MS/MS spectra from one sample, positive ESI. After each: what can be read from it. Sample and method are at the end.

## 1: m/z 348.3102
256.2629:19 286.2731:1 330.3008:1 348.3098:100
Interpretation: Composition C19H42NO4+; not identified further. tR 1.0 min. Collision energy 25.
Candidates for C19H41NO4 [M+H]+, with the chance of each: CCCCCCCCCCCCN(CCO)CCOCC(O)CO (in silico) 0.13; none of these 0.87
Peaks: 256.2629 C16H34NO+; 330.3008 C19H40NO3+; 348.3098 precursor

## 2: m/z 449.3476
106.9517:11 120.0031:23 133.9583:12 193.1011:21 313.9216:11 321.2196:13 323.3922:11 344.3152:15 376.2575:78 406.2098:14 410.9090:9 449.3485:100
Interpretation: Unknown. tR 1.1 min. Collision energy 25.

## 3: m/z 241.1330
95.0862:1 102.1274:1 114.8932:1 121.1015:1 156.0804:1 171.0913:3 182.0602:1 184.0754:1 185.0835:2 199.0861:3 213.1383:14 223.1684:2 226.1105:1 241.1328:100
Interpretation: Composition C15H17N2O+; not identified further. tR 1.0 min. Collision energy 25.
Peaks: 95.0862 C7H11+; 121.1015 C9H13+; 156.0804 C11H10N+; 171.0913 C11H11N2+; 182.0602 C12H8NO+; 184.0754 C12H10NO+; 185.0835 C12H11NO+•; 199.0861 C12H11N2O+; 213.1383 C14H17N2+; 241.1328 precursor

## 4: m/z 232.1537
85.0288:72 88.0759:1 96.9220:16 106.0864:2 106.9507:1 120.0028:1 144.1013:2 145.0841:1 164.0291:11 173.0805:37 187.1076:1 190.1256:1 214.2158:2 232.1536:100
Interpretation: acylcarnitine; CAR 4:0; C11H21NO4; [M+H]+. Branching and the place of the chain on the backbone are not determined. tR 0.9 min. Collision energy 25.
Peaks: 85.0288 C4H5O2+; 173.0805 C8H13O4+; 232.1536 precursor

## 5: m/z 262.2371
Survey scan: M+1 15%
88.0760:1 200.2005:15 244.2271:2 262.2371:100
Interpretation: Ion C14H32NO3+, likely [M+H]+ of C14H31NO3; structure open. Class: Organonitrogen compounds. tR 0.9 min. Collision energy 25.
Candidates for C14H31NO3 [M+H]+, with the chance of each: 2-[2-(2-hydroxyethoxy)ethyl-octylamino]ethanol, CCCCCCCCN(CCO)CCOCCO 0.49; none of these 0.51
Peaks: 200.2005 C12H26NO+; 244.2271 C14H30NO2+; 262.2371 precursor

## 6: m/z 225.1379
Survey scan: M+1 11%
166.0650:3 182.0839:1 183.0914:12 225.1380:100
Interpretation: Ion C15H17N2+, likely [M+H]+ of C15H16N2; structure open. tR 1.0 min. Collision energy 25.
Peaks: 166.0650 C12H8N+; 183.0914 C12H11N2+; 225.1380 precursor

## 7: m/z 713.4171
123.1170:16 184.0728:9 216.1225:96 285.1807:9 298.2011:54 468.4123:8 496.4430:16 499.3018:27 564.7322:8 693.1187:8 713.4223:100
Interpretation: Unassigned. tR 1.1 min. Collision energy 25.

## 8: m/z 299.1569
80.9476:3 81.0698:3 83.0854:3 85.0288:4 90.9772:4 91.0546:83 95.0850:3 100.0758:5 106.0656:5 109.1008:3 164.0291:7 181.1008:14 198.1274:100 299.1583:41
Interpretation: Composition C18H23N2S+; not identified further. Class: Benzene and substituted derivatives. tR 1.2 min. Collision energy 25.
Peaks: 91.0546 C7H7+; 106.0656 C7H8N+; 181.1008 C14H13+; 198.1274 C14H16N+; 299.1583 precursor

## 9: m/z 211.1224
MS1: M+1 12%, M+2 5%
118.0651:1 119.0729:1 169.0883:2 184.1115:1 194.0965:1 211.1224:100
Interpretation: Composition C14H15N2+; not identified further. tR 1.0 min. Collision energy 25.
Peaks: 118.0651 C8H8N+; 119.0729 C8H9N+•; 169.0883 C12H11N+•; 184.1115 C13H14N+; 194.0965 C14H12N+; 211.1224 precursor

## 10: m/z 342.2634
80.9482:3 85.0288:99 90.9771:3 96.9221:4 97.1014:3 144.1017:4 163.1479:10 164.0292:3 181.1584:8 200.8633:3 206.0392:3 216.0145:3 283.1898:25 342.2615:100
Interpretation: [M+H]+ of CAR 12:1, C19H35NO4 (rule-based lipid annotation). tR 1.1 min. Collision energy 25.
Peaks: 85.0288 C4H5O2+; 144.1017 C7H14NO2+; 163.1479 C12H19+; 181.1584 C12H21O+; 283.1898 C16H27O4+; 342.2615 precursor

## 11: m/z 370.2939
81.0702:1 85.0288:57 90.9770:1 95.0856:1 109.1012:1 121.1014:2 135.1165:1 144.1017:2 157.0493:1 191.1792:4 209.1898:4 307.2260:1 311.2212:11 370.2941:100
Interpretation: Fragments are those of a acylcarnitine. Mass fits CAR 14:1, C21H39NO4, as [M+H]+. tR 1.2 min. Collision energy 25.
Peaks: 85.0288 C4H5O2+; 191.1792 C14H23+; 209.1898 C14H25O+; 311.2212 C18H31O4+; 370.2941 precursor

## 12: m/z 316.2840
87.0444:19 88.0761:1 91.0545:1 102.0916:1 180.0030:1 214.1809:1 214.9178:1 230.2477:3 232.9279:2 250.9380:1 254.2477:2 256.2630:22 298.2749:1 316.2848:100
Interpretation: Composition C18H38NO3+; not identified further. tR 1.2 min. Collision energy 25.
Peaks: 87.0444 C4H7O2+; 91.0545 C7H7+; 230.2477 C14H32NO+; 254.2477 C16H32NO+; 256.2630 C16H34NO+; 298.2749 C18H36NO2+; 316.2848 precursor

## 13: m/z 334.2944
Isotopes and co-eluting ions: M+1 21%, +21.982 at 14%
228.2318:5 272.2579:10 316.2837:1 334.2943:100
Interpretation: Ion C18H40NO4+, likely [M+H]+ of C18H39NO4; structure open. tR 1.0 min. Collision energy 25.
Candidates for C18H39NO4 [M+H]+, with the chance of each: 2-[2-[decyl-[2-(2-hydroxyethoxy)ethyl]amino]ethoxy]ethanol, CCCCCCCCCCN(CCOCCO)CCOCCO 0.45; OCCCCCCCCCCCCN(CCO)CCOCCO (in silico) 0.05; none of these 0.50
Peaks: 228.2318 C14H30NO+; 272.2579 C16H34NO2+; 334.2943 precursor

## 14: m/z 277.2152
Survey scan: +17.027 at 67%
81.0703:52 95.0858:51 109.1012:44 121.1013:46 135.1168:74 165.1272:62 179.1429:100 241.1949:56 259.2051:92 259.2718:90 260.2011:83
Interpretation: Composition C18H29O2+; not identified further. tR 1.1 min. Collision energy 25.
Peaks: 81.0703 C6H9+; 95.0858 C7H11+; 109.1012 C8H13+; 121.1013 C9H13+; 135.1168 C10H15+; 165.1272 C11H17O+; 179.1429 C12H19O+; 241.1949 C18H25+; 259.2051 C18H27O+

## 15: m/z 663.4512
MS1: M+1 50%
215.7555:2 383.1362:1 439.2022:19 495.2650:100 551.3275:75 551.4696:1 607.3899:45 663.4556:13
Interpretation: Putatively Tris(2,4-di-tert-butylphenyl)phosphate (C42H63O4P, [M+H]+): CC(C)(C)c1ccc(OP(=O)(Oc2ccc(C(C)(C)C)cc2C(C)(C)C)Oc2ccc(C(C)(C)C)cc2C(C)(C)C)c(C(C)(C)C)c1. Class: Organic acids and derivatives / Organic phosphoric acids and derivatives. tR 1.2 min. Collision energy 25.
Peaks: 439.2022 C26H32O4P+; 495.2650 C30H40O4P+; 551.3275 C34H48O4P+; 607.3899 C38H56O4P+; 663.4556 precursor

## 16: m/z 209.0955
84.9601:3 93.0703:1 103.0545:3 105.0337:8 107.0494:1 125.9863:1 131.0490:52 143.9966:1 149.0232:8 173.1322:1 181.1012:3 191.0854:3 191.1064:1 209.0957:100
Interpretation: Best structure, with high confidence: Chalcone, O=C(C=Cc1ccccc1)c1ccccc1 (C15H12O, [M+H]+). Class: Linear 1,3-diarylpropanoids. tR 1.2 min. Collision energy 25.
Candidates for C15H12O [M+H]+, with the chance of each: Chalcone, O=C(C=Cc1ccccc1)c1ccccc1 0.96; none of these 0.04
Peaks: 103.0545 C8H7+ (*C=Cc1ccccc1); 105.0337 C7H5O+ benzoyl; 131.0490 C9H7O+; 181.1012 C14H13+; 191.0854 C15H11+; 209.0957 precursor

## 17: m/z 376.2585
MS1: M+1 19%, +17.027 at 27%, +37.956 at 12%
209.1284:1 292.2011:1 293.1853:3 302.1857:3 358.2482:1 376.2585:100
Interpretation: Composition C21H34N3O3+; not identified further. Class: Benzene and substituted derivatives. tR 1.0 min. Collision energy 25.
Peaks: 209.1284 C11H17N2O2+; 293.1853 C16H25N2O3+; 302.1857 C17H24N3O2+; 358.2482 C21H32N3O2+; 376.2585 precursor

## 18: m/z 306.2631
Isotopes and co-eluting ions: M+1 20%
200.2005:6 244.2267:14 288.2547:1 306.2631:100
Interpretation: Ion C16H36NO4+, likely [M+H]+ of C16H35NO4; structure open. tR 0.9 min. Collision energy 25.
Candidates for C16H35NO4 [M+H]+, with the chance of each: 2-[2-[2-(2-hydroxyethoxy)ethyl-octylamino]ethoxy]ethanol, CCCCCCCCN(CCOCCO)CCOCCO 0.26; OCCCCCCCCCCN(CCO)CCOCCO (in silico) 0.10; none of these 0.64
Peaks: 200.2005 C12H26NO+; 244.2267 C14H30NO2+; 306.2631 precursor

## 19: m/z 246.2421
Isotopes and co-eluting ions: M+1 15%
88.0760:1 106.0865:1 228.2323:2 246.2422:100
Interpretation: Composition C14H32NO2+; not identified further. Class: Fatty Acyls. tR 1.0 min. Collision energy 25.
Peaks: 228.2323 C14H30NO+; 246.2422 precursor

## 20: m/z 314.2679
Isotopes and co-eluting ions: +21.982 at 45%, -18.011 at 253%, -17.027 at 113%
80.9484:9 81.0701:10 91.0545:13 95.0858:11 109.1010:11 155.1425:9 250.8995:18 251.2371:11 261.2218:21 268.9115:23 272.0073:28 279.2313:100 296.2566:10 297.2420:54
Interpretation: Tentative composition C18H36NO3+. Another ion of the same compound would help confirm this. tR 1.2 min. Collision energy 25.
Peaks: 81.0701 C6H9+; 91.0545 C7H7+; 95.0858 C7H11+; 109.1010 C8H13+; 155.1425 C10H19O+; 251.2371 C17H31O+; 261.2218 C18H29O+; 279.2313 C18H31O2+; 297.2420 C18H33O3+

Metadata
Organism or sample type: Homo sapiens
Instrument: ABI Sciex 6600 TripleTOF
Sample: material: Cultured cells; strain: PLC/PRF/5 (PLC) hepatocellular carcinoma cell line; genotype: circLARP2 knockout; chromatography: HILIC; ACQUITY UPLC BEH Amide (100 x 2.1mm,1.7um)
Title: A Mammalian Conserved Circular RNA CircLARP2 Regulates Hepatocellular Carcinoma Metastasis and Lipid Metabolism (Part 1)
